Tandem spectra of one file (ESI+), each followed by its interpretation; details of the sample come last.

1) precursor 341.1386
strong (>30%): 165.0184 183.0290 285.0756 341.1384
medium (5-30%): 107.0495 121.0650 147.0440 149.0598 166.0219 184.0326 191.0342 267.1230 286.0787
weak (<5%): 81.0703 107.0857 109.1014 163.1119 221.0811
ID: C20H20O5, [M+H]+: 8-Prenylnaringenin or an isomer (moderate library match). CC(C)=CCc1c(O)cc(O)c2c1OC(c1ccc(O)cc1)CC2=O The spectrum does not separate it from 6-Prenylnaringenin (CC(C)=CCc1c(O)cc2c(c1O)C(=O)CC(c1ccc(O)cc1)O2). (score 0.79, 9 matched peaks). Observed at 4.7 min.
Peak assignments: m/z 107.0495 C7H7O+; m/z 121.0650 C8H9O+; m/z 147.0440 C9H7O2+; m/z 165.0184 C8H5O4+; m/z 183.0290 C8H7O5+; m/z 191.0342 C10H7O4+; m/z 221.0811 C12H13O4+; m/z 285.0756 C16H13O5+ (C4H8 lost); m/z 341.1384 C20H21O5+ precursor

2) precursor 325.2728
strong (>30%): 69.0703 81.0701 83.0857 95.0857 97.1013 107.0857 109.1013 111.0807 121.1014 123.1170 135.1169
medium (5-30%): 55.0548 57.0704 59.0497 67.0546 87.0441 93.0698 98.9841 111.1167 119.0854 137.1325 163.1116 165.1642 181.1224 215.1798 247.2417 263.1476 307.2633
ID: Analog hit: FA 16:1 | [M+H-H2O]+ | delta +88.0524 | +C4H8O2. Ion formula C20H37O3+. The formula is firmer than the structure. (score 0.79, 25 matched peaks). Observed at 4.7 min.
Peak assignments: m/z 55.0548 C4H7+; m/z 57.0704 C4H9+; m/z 67.0546 C5H7+; m/z 69.0703 C5H9+; m/z 81.0701 C6H9+; m/z 83.0857 C6H11+; m/z 93.0698 C7H9+; m/z 95.0857 C7H11+; m/z 97.1013 C7H13+; m/z 107.0857 C8H11+; m/z 109.1013 C8H13+; m/z 111.0807 C7H11O+; m/z 111.1167 C8H15+; m/z 119.0854 C9H11+; m/z 121.1014 C9H13+; m/z 123.1170 C9H15+; m/z 135.1169 C10H15+; m/z 137.1325 C10H17+; m/z 181.1224 C11H17O2+; m/z 307.2633 C20H35O2+ (H2O lost)

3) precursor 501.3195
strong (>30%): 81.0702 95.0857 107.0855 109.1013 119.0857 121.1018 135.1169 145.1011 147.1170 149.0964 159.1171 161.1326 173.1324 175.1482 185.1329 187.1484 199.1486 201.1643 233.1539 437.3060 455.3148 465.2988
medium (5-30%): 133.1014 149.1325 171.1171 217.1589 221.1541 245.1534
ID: Level 3: related to the [M+H]+ ion of ilexgeninA, CC1CCC2(C(=O)O)CCC3(C)C(=CCC4C5(C)CCC(O)C(C)(C(=O)O)C5CCC43C)C2C1(C)O, with -H2 (-2.0157 Da). Likely C30H44O6, observed as [M+H]+. The scaffold is a hypothesis. Observed at 4.7 min.
Peak assignments: m/z 81.0702 C6H9+; m/z 95.0857 C7H11+; m/z 107.0855 C8H11+; m/z 109.1013 C8H13+; m/z 119.0857 C9H11+; m/z 121.1018 C9H13+; m/z 133.1014 C10H13+; m/z 135.1169 C10H15+; m/z 145.1011 C11H13+; m/z 147.1170 C11H15+; m/z 149.1325 C11H17+; m/z 159.1171 C12H15+; m/z 161.1326 C12H17+; m/z 171.1171 C13H15+; m/z 173.1324 C13H17+; m/z 175.1482 C13H19+; m/z 185.1329 C14H17+; m/z 187.1484 C14H19+; m/z 199.1486 C15H19+; m/z 201.1643 C15H21+; m/z 217.1589 C15H21O+; m/z 221.1541 C14H21O2+; m/z 245.1534 C16H21O2+; m/z 437.3060 C29H41O3+ (CH2O2 + H2O lost); m/z 465.2988 C30H41O4+ (2 H2O lost)

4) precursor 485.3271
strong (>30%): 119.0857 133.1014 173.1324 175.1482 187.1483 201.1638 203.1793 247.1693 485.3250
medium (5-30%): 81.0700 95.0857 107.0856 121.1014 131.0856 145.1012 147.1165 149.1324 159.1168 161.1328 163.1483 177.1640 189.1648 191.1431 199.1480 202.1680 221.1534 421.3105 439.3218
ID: Level 3: related to the [M+H]+ ion of ilexgeninA, CC1CCC2(C(=O)O)CCC3(C)C(=CCC4C5(C)CCC(O)C(C)(C(=O)O)C5CCC43C)C2C1(C)O, with -H2O (-18.0106 Da). Ion formula C30H45O5+. Most simply water lost: an anhydro form, or an in-source dehydration ion of the same compound, position undetermined. Treat the relationship as a lead only. Observed at 4.7 min.
Peak assignments: m/z 81.0700 C6H9+; m/z 95.0857 C7H11+; m/z 107.0856 C8H11+; m/z 119.0857 C9H11+; m/z 121.1014 C9H13+; m/z 131.0856 C10H11+; m/z 133.1014 C10H13+; m/z 145.1012 C11H13+; m/z 147.1165 C11H15+; m/z 149.1324 C11H17+; m/z 159.1168 C12H15+; m/z 161.1328 C12H17+; m/z 163.1483 C12H19+; m/z 173.1324 C13H17+; m/z 175.1482 C13H19+; m/z 177.1640 C13H21+; m/z 187.1483 C14H19+; m/z 189.1648 C14H21+; m/z 199.1480 C15H19+; m/z 201.1638 C15H21+; m/z 221.1534 C14H21O2+; m/z 247.1693 C16H23O2+; m/z 421.3105 C29H41O2+ (CH2O2 + H2O lost); m/z 439.3218 C29H43O3+ (CH2O2 lost); m/z 485.3250 C30H45O5+ precursor

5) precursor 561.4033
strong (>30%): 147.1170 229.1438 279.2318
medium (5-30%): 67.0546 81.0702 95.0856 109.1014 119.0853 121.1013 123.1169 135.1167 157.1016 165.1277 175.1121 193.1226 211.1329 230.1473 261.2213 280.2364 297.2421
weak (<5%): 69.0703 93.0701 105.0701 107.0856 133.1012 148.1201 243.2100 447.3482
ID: Ion C30H57O9+, likely [M+H]+ of C30H56O9; structure open. (p = 0.95). Observed at 4.8 min.
Peak assignments: m/z 67.0546 C5H7+; m/z 81.0702 C6H9+; m/z 95.0856 C7H11+; m/z 105.0701 C8H9+; m/z 109.1014 C8H13+; m/z 119.0853 C9H11+; m/z 121.1013 C9H13+; m/z 123.1169 C9H15+; m/z 133.1012 C10H13+; m/z 135.1167 C10H15+; m/z 147.1170 C11H15+; m/z 157.1016 C12H13+; m/z 165.1277 C11H17O+; m/z 175.1121 C12H15O+; m/z 193.1226 C12H17O2+; m/z 211.1329 C12H19O3+; m/z 229.1438 C12H21O4+; m/z 261.2213 C18H29O+; m/z 279.2318 C18H31O2+; m/z 297.2421 C18H33O3+

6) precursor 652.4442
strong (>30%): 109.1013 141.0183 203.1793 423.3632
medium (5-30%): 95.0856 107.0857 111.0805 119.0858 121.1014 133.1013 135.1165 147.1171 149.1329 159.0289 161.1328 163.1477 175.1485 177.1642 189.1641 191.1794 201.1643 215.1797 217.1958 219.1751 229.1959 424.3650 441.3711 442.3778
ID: Ion C36H62NO9+, likely [M+NH4]+ of C36H58O9; structure open. (p = 0.96). Observed at 4.8 min.
Peak assignments: m/z 95.0856 C7H11+; m/z 107.0857 C8H11+; m/z 109.1013 C8H13+; m/z 111.0805 C7H11O+; m/z 119.0858 C9H11+; m/z 121.1014 C9H13+; m/z 133.1013 C10H13+; m/z 135.1165 C10H15+; m/z 141.0183 C6H5O4+; m/z 147.1171 C11H15+; m/z 149.1329 C11H17+; m/z 159.0289 C6H7O5+; m/z 161.1328 C12H17+; m/z 163.1477 C12H19+; m/z 175.1485 C13H19+; m/z 177.1642 C13H21+; m/z 189.1641 C14H21+; m/z 191.1794 C14H23+; m/z 201.1643 C15H21+; m/z 203.1793 C15H23+; m/z 215.1797 C16H23+; m/z 217.1958 C16H25+; m/z 219.1751 C15H23O+; m/z 229.1959 C17H25+; m/z 423.3632 C30H47O+; m/z 441.3711 C30H49O2+

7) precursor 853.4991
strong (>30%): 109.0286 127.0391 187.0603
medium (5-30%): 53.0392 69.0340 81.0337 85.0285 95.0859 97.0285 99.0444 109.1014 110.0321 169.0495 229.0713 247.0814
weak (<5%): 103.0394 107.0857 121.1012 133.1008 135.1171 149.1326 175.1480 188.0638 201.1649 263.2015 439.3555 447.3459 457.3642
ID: Ion C45H73O15+, likely [M+H]+ of C45H72O15; structure open. (p = 0.96). Observed at 4.8 min.
Peak assignments: m/z 53.0392 C4H5+; m/z 69.0340 C4H5O+; m/z 81.0337 C5H5O+; m/z 85.0285 C4H5O2+; m/z 95.0859 C7H11+; m/z 97.0285 C5H5O2+; m/z 99.0444 C5H7O2+; m/z 109.0286 C6H5O2+; m/z 109.1014 C8H13+; m/z 127.0391 C6H7O3+; m/z 135.1171 C10H15+; m/z 149.1326 C11H17+; m/z 169.0495 C8H9O4+; m/z 187.0603 C8H11O5+; m/z 229.0713 C10H13O6+; m/z 247.0814 C10H15O7+; m/z 439.3555 C30H47O2+; m/z 447.3459 C28H47O4+

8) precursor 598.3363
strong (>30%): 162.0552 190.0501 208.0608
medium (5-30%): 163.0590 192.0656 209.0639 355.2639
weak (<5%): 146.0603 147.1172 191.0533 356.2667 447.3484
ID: No annotation. Observed at 4.9 min.

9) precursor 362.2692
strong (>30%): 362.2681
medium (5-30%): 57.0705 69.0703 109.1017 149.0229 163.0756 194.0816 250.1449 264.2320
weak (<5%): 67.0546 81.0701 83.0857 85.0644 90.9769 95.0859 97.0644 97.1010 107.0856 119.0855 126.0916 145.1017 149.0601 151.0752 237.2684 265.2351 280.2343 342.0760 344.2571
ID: Formula only (level 4): ion C22H36NO3+; adduct uncertain. Observed at 4.9 min.
Peak assignments: m/z 57.0705 C4H9+; m/z 67.0546 C5H7+; m/z 69.0703 C5H9+; m/z 81.0701 C6H9+; m/z 83.0857 C6H11+; m/z 85.0644 C5H9O+; m/z 95.0859 C7H11+; m/z 97.0644 C6H9O+; m/z 97.1010 C7H13+; m/z 107.0856 C8H11+; m/z 109.1017 C8H13+; m/z 119.0855 C9H11+; m/z 126.0916 C7H12NO+; m/z 145.1017 C11H13+; m/z 149.0229 C8H5O3+; m/z 149.0601 C9H9O2+; m/z 151.0752 C9H11O2+; m/z 163.0756 C10H11O2+; m/z 194.0816 C10H12NO3+; m/z 250.1449 C14H20NO3+; m/z 264.2320 C17H30NO+ (C5H6O2 lost); m/z 344.2571 C22H34NO2+ (H2O lost); m/z 362.2681 C22H36NO3+ precursor

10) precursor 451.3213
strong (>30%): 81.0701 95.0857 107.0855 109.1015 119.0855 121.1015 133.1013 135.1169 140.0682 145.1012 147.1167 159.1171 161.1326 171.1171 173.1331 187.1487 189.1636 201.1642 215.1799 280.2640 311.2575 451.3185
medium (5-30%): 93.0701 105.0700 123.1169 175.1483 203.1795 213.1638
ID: The ion is C30H43O3+. (p = 1.00). Observed at 4.9 min.
Peak assignments: m/z 81.0701 C6H9+; m/z 93.0701 C7H9+; m/z 95.0857 C7H11+; m/z 105.0700 C8H9+; m/z 107.0855 C8H11+; m/z 109.1015 C8H13+; m/z 119.0855 C9H11+; m/z 121.1015 C9H13+; m/z 123.1169 C9H15+; m/z 133.1013 C10H13+; m/z 135.1169 C10H15+; m/z 145.1012 C11H13+; m/z 147.1167 C11H15+; m/z 159.1171 C12H15+; m/z 161.1326 C12H17+; m/z 171.1171 C13H15+; m/z 173.1331 C13H17+; m/z 175.1483 C13H19+; m/z 187.1487 C14H19+; m/z 189.1636 C14H21+; m/z 201.1642 C15H21+; m/z 203.1795 C15H23+; m/z 213.1638 C16H21+; m/z 215.1799 C16H23+; m/z 311.2575 C19H35O3+; m/z 451.3185 C30H43O3+ precursor

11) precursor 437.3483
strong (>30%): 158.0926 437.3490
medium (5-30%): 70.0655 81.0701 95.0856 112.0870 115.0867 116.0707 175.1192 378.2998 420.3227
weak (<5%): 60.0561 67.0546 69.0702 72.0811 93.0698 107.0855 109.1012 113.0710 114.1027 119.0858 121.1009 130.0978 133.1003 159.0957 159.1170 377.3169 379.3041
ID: The ion is C24H45N4O3+. (p = 1.00). Observed at 5.0 min.
Peak assignments: m/z 67.0546 C5H7+; m/z 69.0702 C5H9+; m/z 70.0655 C4H8N+; m/z 72.0811 C4H10N+; m/z 81.0701 C6H9+; m/z 93.0698 C7H9+; m/z 95.0856 C7H11+; m/z 107.0855 C8H11+; m/z 109.1012 C8H13+; m/z 112.0870 C5H10N3+; m/z 113.0710 C5H9N2O+; m/z 114.1027 C5H12N3+; m/z 115.0867 C5H11N2O+; m/z 116.0707 C5H10NO2+; m/z 119.0858 C9H11+; m/z 121.1009 C9H13+; m/z 130.0978 C5H12N3O+; m/z 133.1003 C10H13+; m/z 158.0926 C6H12N3O2+; m/z 159.1170 C12H15+; m/z 175.1192 C6H15N4O2+; m/z 377.3169 C23H41N2O2+ (CH4N2O lost); m/z 378.2998 C23H40NO3+ (CH5N3 lost); m/z 420.3227 C24H42N3O3+ (NH3 lost); m/z 437.3490 C24H45N4O3+ precursor

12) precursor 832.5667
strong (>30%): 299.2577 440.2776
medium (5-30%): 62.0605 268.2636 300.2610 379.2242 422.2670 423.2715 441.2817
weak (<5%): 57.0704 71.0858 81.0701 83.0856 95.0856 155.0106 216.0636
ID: Unknown. Observed at 5.0 min.

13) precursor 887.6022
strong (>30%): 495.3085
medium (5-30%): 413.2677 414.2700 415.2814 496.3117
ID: Unassigned. Observed at 5.0 min.

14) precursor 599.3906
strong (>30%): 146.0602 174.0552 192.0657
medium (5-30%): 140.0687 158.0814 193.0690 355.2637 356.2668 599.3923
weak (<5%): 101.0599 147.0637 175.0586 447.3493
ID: No confident match or formula. Observed at 5.0 min.

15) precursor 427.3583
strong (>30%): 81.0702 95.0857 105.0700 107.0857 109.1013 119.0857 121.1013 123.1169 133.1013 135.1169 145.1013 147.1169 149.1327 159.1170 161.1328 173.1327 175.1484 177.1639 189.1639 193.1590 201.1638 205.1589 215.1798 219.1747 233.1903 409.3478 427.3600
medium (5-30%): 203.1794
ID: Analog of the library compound (CC(=CCCC(C)C1CCC2(C)C3=CCC4C(C)(C)C(=O)CCC4(C)C3CCC12C)C(=O)O); mass difference -27.9949, -CO. Ion C29H47O2+, neutral C29H46O2. Treat the relationship as a lead only. Observed at 5.0 min.
Peak assignments: m/z 81.0702 C6H9+; m/z 95.0857 C7H11+; m/z 105.0700 C8H9+; m/z 107.0857 C8H11+; m/z 109.1013 C8H13+; m/z 119.0857 C9H11+; m/z 121.1013 C9H13+; m/z 123.1169 C9H15+; m/z 133.1013 C10H13+; m/z 135.1169 C10H15+; m/z 145.1013 C11H13+; m/z 147.1169 C11H15+; m/z 149.1327 C11H17+; m/z 159.1170 C12H15+; m/z 161.1328 C12H17+; m/z 173.1327 C13H17+; m/z 175.1484 C13H19+; m/z 177.1639 C13H21+; m/z 189.1639 C14H21+; m/z 193.1590 C13H21O+; m/z 201.1638 C15H21+; m/z 203.1794 C15H23+; m/z 205.1589 C14H21O+; m/z 215.1798 C16H23+; m/z 219.1747 C15H23O+; m/z 409.3478 C29H45O+ (H2O lost); m/z 427.3600 C29H47O2+ precursor

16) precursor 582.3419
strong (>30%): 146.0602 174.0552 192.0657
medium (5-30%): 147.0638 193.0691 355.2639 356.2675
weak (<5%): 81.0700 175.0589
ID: Ion C34H48NO7+, likely [M+H]+ of C34H47NO7; structure open. Likely class: Steroids and steroid derivatives. (p = 0.96). Observed at 5.0 min.
Peak assignments: m/z 146.0602 C9H8NO+; m/z 174.0552 C10H8NO2+; m/z 192.0657 C10H10NO3+; m/z 355.2639 C24H35O2+
Structure candidates for C34H47NO7 [M+H]+, most likely first: CC(CCC(=O)O)C1CCC2C3C(O)CC4CC(OC(=O)CC5C(=O)Nc6ccccc65)CCC4(C)C3CC(O)C12C (in silico) 17%; other 83%

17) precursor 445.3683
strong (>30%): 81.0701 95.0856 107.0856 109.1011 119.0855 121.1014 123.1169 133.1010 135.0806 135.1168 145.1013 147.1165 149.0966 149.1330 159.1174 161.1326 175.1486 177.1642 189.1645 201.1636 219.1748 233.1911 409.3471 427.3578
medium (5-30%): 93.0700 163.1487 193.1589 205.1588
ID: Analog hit: Allobetulin | CC1(C)CCC23CCC4(C)C(CCC5C6(C)CCC(O)C(C)(C)C6CCC54C)C2C1OC3 | [M+H]+ | delta +1.9793 | +O -CH2. Likely C29H48O3, observed as [M+H]+. The scaffold is a hypothesis. Observed at 5.0 min.
Peak assignments: m/z 81.0701 C6H9+; m/z 93.0700 C7H9+; m/z 95.0856 C7H11+; m/z 107.0856 C8H11+; m/z 109.1011 C8H13+; m/z 119.0855 C9H11+; m/z 121.1014 C9H13+; m/z 123.1169 C9H15+; m/z 133.1010 C10H13+; m/z 135.0806 C9H11O+; m/z 135.1168 C10H15+; m/z 145.1013 C11H13+; m/z 147.1165 C11H15+; m/z 149.0966 C10H13O+; m/z 149.1330 C11H17+; m/z 159.1174 C12H15+; m/z 161.1326 C12H17+; m/z 163.1487 C12H19+; m/z 175.1486 C13H19+; m/z 177.1642 C13H21+; m/z 189.1645 C14H21+; m/z 193.1589 C13H21O+; m/z 201.1636 C15H21+; m/z 205.1588 C14H21O+; m/z 219.1748 C15H23O+; m/z 233.1911 C16H25O+; m/z 409.3471 C29H45O+ (2 H2O lost); m/z 427.3578 C29H47O2+ (H2O lost)

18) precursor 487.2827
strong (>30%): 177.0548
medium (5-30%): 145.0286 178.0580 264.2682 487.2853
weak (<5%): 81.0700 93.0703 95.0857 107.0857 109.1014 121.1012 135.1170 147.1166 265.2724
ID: Unknown. Observed at 5.1 min.

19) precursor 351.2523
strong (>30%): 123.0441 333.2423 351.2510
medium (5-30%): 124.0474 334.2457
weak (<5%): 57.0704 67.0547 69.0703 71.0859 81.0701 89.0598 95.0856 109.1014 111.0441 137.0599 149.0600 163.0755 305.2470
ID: Precursor ion composition C21H35O4+; no structure assigned. Observed at 5.2 min.
Peak assignments: m/z 95.0856 C7H11+; m/z 123.0441 C7H7O2+; m/z 333.2423 C21H33O3+ (H2O lost); m/z 351.2510 C21H35O4+ precursor

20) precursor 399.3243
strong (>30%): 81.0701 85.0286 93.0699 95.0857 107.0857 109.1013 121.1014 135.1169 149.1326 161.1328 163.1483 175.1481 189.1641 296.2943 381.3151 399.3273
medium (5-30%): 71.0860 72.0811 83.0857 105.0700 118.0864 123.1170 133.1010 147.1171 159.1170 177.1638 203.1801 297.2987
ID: The ion is C27H43O2+. (p = 1.00). Observed at 5.2 min.
Peak assignments: m/z 71.0860 C5H11+; m/z 81.0701 C6H9+; m/z 83.0857 C6H11+; m/z 85.0286 C4H5O2+; m/z 93.0699 C7H9+; m/z 95.0857 C7H11+; m/z 105.0700 C8H9+; m/z 107.0857 C8H11+; m/z 109.1013 C8H13+; m/z 121.1014 C9H13+; m/z 123.1170 C9H15+; m/z 133.1010 C10H13+; m/z 135.1169 C10H15+; m/z 147.1171 C11H15+; m/z 149.1326 C11H17+; m/z 159.1170 C12H15+; m/z 161.1328 C12H17+; m/z 163.1483 C12H19+; m/z 175.1481 C13H19+; m/z 177.1638 C13H21+; m/z 189.1641 C14H21+; m/z 203.1801 C15H23+; m/z 381.3151 C27H41O+ (H2O lost); m/z 399.3273 C27H43O2+ precursor

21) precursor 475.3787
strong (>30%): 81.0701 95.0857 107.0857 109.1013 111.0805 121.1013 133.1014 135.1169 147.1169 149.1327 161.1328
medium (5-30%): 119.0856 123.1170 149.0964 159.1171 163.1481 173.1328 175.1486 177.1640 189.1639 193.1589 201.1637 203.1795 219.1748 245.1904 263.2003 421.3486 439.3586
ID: The ion is C30H51O4+. Likely class: Prenol lipids. (p = 1.00). Observed at 5.2 min.
Peak assignments: m/z 81.0701 C6H9+; m/z 95.0857 C7H11+; m/z 107.0857 C8H11+; m/z 109.1013 C8H13+; m/z 111.0805 C7H11O+; m/z 119.0856 C9H11+; m/z 121.1013 C9H13+; m/z 123.1170 C9H15+; m/z 133.1014 C10H13+; m/z 135.1169 C10H15+; m/z 147.1169 C11H15+; m/z 149.0964 C10H13O+; m/z 149.1327 C11H17+; m/z 159.1171 C12H15+; m/z 161.1328 C12H17+; m/z 163.1481 C12H19+; m/z 173.1328 C13H17+; m/z 175.1486 C13H19+; m/z 177.1640 C13H21+; m/z 189.1639 C14H21+; m/z 193.1589 C13H21O+; m/z 201.1637 C15H21+; m/z 203.1795 C15H23+; m/z 219.1748 C15H23O+; m/z 245.1904 C17H25O+; m/z 263.2003 C17H27O2+; m/z 421.3486 C30H45O+ (3 H2O lost); m/z 439.3586 C30H47O2+ (2 H2O lost)

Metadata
Organism: Mus musculus
Acquired on: QExactive
Preparation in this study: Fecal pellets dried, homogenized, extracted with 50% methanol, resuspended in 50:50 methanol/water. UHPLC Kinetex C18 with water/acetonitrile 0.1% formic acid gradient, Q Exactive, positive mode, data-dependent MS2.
This injection: time: 2 weeks; strain: DBA/2J; material: feces
Data set: Mouse Paroxetine administration
